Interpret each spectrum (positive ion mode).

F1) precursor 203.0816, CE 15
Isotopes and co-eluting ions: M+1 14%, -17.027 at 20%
strong: 130.0657 [C9H8N+ (loss of C2H3NO2)] 157.0755 [C10H9N2+ (loss of CH2O2)]
medium: 131.0684 185.0722 [C11H9N2O+ (loss of H2O)]
weak: 102.0459 103.0528 126.9852 129.0564 140.0492 148.0753 156.0685 158.0727 158.0806 159.0830
Interpretation: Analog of Indole-3-acetyl-L-alanine (CC(NC(=O)Cc1c[nH]c2ccccc12)C(=O)O); mass difference -44.0262, -C2H4O. So [M+H]+ of C11H10N2O2. Treat the relationship as a lead only. Elutes at 90 s.

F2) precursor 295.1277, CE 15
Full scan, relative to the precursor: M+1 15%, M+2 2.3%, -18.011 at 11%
strong: 120.0812 [C8H10N+ (loss of C6H9NO5)]
medium: 102.0549 [C4H8NO2+ (loss of C10H11NO3)] 103.0546 [C8H7+ (loss of C6H12N2O5)] 121.0838 161.1074 [C10H13N2+ (loss of C4H6O5)] 186.0899 [C12H12NO+ (loss of C2H7NO4)] 189.1028 [C11H13N2O+ (loss of C3H6O4)] 232.0960 [C13H14NO3+ (loss of CH5NO2)]
weak: 104.0589 131.0503 166.0855 [C9H12NO2+ (loss of C5H7NO3)] 167.0889 186.0955 192.1001 200.0702 235.1077 236.1108 243.0961
Interpretation: Likely formula C14H18N2O5 ([M+H]+, ion C14H19N2O5+). Likely class: Carboxylic acids and derivatives. Elutes at 126 s.

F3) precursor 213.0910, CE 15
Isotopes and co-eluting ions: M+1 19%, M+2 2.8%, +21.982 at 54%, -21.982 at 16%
strong: 152.0618 153.0693 [C12H9+ (loss of C2H4O2)]
medium: 141.0698 [C11H9+ (loss of C3H4O2)] 142.0737 151.0532 [C12H7+ (loss of C2H6O2)] 154.0732 169.0644 [C12H9O+ (loss of C2H4O)] 181.0649 [C13H9O+ (loss of CH4O)] 213.0893 [C14H13O2+ (precursor)]
weak: 115.0523 150.0464 165.0707 170.0730 180.0565 182.0662 182.0726 197.0592 198.0684
Interpretation: Ion formula C14H13O2+; adduct and structure open. Elutes at 188 s.

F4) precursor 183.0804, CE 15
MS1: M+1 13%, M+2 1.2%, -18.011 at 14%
strong: 152.0623 153.0694 [C12H9+ (loss of CH2O)] 165.0697 [C13H9+ (loss of H2O)] 166.0734
medium: 115.0554 [C9H7+ (loss of C4H4O)] 127.0564 128.0630 154.0748 155.0853 [C12H11+ (loss of CO)] 163.0529 164.0612 181.0641 183.0789 [C13H11O+ (precursor)]
weak: 129.0675 139.0552 154.0813 164.0668 168.0591
Interpretation: Ion formula C13H11O+; adduct and structure open. Elutes at 198 s.

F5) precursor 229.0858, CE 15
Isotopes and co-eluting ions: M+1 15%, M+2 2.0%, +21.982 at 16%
strong: 168.0573 197.0583 [C13H9O2+ (loss of CH4O)] 229.0856 [C14H13O3+ (precursor)]
medium: 115.0531 [C9H7+ (loss of C5H6O3)] 128.0614 131.0506 [C9H7O+ (loss of C5H6O2)] 139.0543 [C11H7+ (loss of C3H6O3)] 141.0699 [C11H9+ (loss of C3H4O3)] 157.0643 [C11H9O+ (loss of C3H4O2)] 157.0695 169.0597 169.0647 [C12H9O+ (loss of C2H4O2)] 170.0647 196.0517 198.0629 213.0538 [C13H9O3+ (loss of CH4)] 214.0608
weak: 170.0698
Interpretation: Ion formula C14H13O3+; adduct and structure open. Elutes at 204 s.

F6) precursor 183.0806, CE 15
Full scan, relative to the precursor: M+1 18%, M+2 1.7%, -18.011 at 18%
strong: 115.0552 [C9H7+ (loss of C4H4O)] 153.0690 [C12H9+ (loss of CH2O)] 165.0700 [C13H9+ (loss of H2O)] 181.0650
medium: 100.9594 116.0594 127.0557 [C10H7+ (loss of C3H4O)] 128.0619 129.0724 145.0644 [C10H9O+ (loss of C3H2)] 152.0644 153.0741 155.0835 164.0614 166.0734 166.0769 168.0553 176.8997
Interpretation: Ion formula C13H11O+; adduct and structure open. Elutes at 317 s.

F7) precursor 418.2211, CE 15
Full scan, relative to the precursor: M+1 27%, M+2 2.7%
strong: 167.0856 [C13H11+]
medium: 152.0619 165.0703 [C13H9+] 166.0757 168.0890
Interpretation: Ion formula C23H32NO6+; adduct and structure open. Elutes at 348 s.

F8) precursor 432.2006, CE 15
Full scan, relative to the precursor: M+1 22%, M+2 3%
strong: 167.0858 [C13H11+ (piece *C(c1ccccc1)c1ccccc1)]
medium: 152.0623 165.0701 [C13H9+] 168.0889
weak: 166.0764
Interpretation: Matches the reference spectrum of Diphenhydramine N-glucuronide. Formula C23H30NO7, ion [M]+, structure C(=O)(O)C1OC([N+](C)(C)CCOC(c2ccccc2)c2ccccc2)C(O)C(O)C1O. Elutes at 352 s.

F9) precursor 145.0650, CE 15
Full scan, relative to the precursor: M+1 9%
strong: 115.0547 [C9H7+ (loss of CH2O)]
medium: 104.9549 105.0704 105.9537 116.0566 128.0521 128.0578 129.0688 130.0699 131.0454 131.0804 132.0580 145.0669
weak: 116.0606
Interpretation: Ion formula C10H9O+; adduct and structure open. Elutes at 370 s.
Ranked candidates for C10H8O [M+H]+: 1,3-dimethylidene-2-benzofuran, C=c1oc(=C)c2ccccc12 (7%) | none of these (93%)

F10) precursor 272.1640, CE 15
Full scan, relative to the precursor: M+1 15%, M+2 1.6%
strong: 152.0619 165.0698 167.0856 [C13H11+ (piece *C(c1ccccc1)c1ccccc1)]
medium: 153.0661 166.0757 168.0891
weak: 151.0552 155.0854 [C12H11+ (loss of C5H11NO2)]
Interpretation: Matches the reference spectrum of Diphenhydramine-N-oxide. Formula C17H21NO2, ion [M+H]+, structure C[N+](C)([O-])CCOC(c1ccccc1)c1ccccc1. Isomers are not excluded. Elutes at 385 s.

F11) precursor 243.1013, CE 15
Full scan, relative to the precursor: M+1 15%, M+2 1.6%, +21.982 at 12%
strong: 128.0626 129.0711 [C10H9+ (loss of C5H6O3)] 139.0540 [C11H7+ (loss of C4H8O3)] 140.0603 152.0621 153.0692 [C12H9+ (loss of C3H6O3)] 167.0482 [C12H7O+ (loss of C3H8O2)] 168.0564 181.0654 [C13H9O+ (loss of C2H6O2)] 183.0803 [C13H11O+ (loss of C2H4O2)] 185.0587 [C12H9O2+ (loss of C3H6O)] 196.0504 197.0579 213.0553 [C13H9O3+ (loss of C2H6)] 243.1014 [C15H15O3+ (precursor)]
medium: 141.0695 [C11H9+ (loss of C4H6O3)] 157.0647 [C11H9O+ (loss of C4H6O2)] 182.0717
Interpretation: Ion formula C15H15O3+; adduct and structure open. Elutes at 398 s.

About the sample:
Instrument: Waters SYNAPT G2-S
